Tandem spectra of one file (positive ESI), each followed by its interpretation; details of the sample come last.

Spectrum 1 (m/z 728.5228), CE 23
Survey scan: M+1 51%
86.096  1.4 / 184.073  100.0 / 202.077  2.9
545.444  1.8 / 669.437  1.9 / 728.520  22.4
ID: phosphatidylcholine; PC 32:3; C40H74NO8P; [M+H]+. Sum composition; the individual chains are not resolved. RT = 6.7 min

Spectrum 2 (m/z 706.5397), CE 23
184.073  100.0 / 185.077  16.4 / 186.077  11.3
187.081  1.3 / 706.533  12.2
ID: C38H77NO8P+; most likely C38H76NO8P as [M+H]+. No structure assigned. Estimated probability 0.97. RT = 6.8 min

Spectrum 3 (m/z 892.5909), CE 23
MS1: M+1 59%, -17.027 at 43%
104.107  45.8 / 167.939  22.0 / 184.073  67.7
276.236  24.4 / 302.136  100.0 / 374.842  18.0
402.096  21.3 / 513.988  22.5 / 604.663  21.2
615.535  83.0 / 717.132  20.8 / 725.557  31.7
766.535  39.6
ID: The ion is C46H87NO13P+. Class: Glycerophospholipids. Another ion of the same compound would help confirm this. Estimated probability 0.95. RT = 6.9 min

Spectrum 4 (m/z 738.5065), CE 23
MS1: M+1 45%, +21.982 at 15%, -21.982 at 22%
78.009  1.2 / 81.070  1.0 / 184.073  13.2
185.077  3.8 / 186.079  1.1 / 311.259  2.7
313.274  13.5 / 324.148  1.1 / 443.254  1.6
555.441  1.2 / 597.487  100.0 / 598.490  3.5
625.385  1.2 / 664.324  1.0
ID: The ion is C41H73NO8P+. Class: Glycerophospholipids. Estimated probability 0.99. RT = 6.9 min

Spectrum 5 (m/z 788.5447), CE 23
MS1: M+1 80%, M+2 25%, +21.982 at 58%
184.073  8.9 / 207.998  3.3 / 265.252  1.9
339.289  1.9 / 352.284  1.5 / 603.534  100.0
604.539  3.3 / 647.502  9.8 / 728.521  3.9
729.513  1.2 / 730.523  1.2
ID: [M+H]+ of PS 36:2, C42H78NO10P (rule-based lipid annotation). Sum composition; the individual chains are not resolved. RT = 6.9 min

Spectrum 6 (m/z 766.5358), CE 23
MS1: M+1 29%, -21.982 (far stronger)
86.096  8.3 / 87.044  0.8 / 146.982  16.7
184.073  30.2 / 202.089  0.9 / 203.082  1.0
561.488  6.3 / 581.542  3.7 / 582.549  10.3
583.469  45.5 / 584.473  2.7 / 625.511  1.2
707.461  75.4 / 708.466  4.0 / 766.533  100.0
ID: The ion is C41H78NNaO8P+. Estimated probability 0.98. RT = 6.9 min

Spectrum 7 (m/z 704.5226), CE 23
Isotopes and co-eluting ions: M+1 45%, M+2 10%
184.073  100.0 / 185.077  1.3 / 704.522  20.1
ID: Lipid PC 30:1 (C38H74NO8P, [M+H]+); chains and positions are not fixed. Estimated probability 0.98. RT = 6.7 min

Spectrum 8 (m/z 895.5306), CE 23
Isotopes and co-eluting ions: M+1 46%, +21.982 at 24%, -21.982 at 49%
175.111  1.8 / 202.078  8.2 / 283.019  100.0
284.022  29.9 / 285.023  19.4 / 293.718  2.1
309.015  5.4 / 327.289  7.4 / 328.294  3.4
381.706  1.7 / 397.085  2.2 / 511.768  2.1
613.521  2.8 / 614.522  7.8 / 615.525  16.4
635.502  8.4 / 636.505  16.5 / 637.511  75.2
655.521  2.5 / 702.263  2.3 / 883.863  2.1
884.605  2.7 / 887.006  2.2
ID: C46H81NaO13P+; most likely C46H81O13P as [M+Na]+. No structure assigned. Class: Glycerophospholipids. Estimated probability 0.94. RT = 6.6 min

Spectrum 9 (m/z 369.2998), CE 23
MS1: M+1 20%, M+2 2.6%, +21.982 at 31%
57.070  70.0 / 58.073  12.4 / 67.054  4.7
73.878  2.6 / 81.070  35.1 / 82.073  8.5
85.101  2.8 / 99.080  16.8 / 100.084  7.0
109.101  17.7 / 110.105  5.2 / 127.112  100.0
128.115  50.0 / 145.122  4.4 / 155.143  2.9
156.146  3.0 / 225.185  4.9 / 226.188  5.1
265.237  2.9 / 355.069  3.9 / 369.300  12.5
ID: The ion is C22H41O4+. Class: Fatty Acyls. Estimated probability 0.96. RT = 6.8 min

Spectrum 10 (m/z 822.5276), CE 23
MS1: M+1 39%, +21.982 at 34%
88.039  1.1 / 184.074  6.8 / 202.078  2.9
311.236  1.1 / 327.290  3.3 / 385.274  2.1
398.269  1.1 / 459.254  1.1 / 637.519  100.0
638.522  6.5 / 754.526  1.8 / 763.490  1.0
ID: Level 3: PS 39:6 | C45H76NO10P | [M+H]+. RT = 6.7 min

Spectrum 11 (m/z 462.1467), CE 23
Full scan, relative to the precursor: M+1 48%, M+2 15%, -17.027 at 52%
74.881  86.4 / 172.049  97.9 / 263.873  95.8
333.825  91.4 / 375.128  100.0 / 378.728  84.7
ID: No annotation. RT = 6.9 min

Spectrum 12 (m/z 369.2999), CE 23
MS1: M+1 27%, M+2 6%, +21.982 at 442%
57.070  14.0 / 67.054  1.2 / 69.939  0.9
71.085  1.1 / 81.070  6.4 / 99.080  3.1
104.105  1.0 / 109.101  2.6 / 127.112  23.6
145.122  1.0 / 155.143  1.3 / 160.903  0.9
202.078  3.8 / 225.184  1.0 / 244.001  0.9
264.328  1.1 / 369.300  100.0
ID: The ion is C22H41O4+. Class: Fatty Acyls. Estimated probability 1.00. RT = 6.6 min

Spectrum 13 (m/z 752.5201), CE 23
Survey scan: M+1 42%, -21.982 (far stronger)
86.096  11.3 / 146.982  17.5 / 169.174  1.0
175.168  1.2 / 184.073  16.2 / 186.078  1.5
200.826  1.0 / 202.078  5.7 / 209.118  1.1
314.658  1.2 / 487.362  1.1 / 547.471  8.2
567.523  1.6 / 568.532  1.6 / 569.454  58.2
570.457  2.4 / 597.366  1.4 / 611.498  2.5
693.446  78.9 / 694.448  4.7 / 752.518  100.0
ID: C40H76NNaO8P+; most likely C40H76NO8P as [M+Na]+. No structure assigned. Class: Glycerophospholipids. Estimated probability 0.95. RT = 6.8 min

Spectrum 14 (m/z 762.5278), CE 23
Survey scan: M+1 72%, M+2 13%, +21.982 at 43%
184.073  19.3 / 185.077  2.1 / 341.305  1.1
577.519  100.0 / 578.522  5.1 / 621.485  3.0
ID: phosphatidylserine; PS 34:1; C40H76NO10P; [M+H]+. Only the total of carbons and double bonds is known. RT = 6.9 min

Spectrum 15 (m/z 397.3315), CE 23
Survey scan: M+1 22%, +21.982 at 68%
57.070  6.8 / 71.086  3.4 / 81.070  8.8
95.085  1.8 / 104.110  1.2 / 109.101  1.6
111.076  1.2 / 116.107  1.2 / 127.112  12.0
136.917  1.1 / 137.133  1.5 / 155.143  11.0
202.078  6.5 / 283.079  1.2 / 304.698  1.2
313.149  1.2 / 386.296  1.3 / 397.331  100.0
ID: Tentative composition C24H45O4+. May be an in-source fragment. Estimated probability 0.83. RT = 6.6 min

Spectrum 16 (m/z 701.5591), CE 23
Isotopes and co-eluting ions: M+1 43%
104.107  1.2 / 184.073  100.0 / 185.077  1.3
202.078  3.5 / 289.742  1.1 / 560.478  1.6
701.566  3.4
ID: Lipid: SM 34:2;O2 (C39H77N2O6P, [M+H]+). Sum composition; the individual chains are not resolved. RT = 6.7 min

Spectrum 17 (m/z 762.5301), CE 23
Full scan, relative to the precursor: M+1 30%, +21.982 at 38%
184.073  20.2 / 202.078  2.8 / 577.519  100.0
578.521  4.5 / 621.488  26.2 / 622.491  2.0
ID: phosphatidylserine; PS 34:1; C40H76NO10P; [M+H]+. Only the total of carbons and double bonds is known. RT = 6.8 min

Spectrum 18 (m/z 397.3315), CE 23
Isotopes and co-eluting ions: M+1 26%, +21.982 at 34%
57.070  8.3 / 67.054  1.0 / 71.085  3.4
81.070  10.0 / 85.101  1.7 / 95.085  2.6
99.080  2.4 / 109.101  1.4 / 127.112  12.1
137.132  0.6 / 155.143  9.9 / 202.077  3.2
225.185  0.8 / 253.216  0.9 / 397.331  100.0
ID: The ion is C24H45O4+. Class: Fatty Acyls. May be an in-source fragment. Estimated probability 0.99. RT = 6.8 min

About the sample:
Sample origin: Homo sapiens
Acquired on: Thermo Orbitrap Exploris 240
Strain: HFF-hTERT fibroblasts
Time: 24 hours post infection
Material: cultured fibroblast cells
Treatment: HCMV infection (TB40/E-GFP)
Sample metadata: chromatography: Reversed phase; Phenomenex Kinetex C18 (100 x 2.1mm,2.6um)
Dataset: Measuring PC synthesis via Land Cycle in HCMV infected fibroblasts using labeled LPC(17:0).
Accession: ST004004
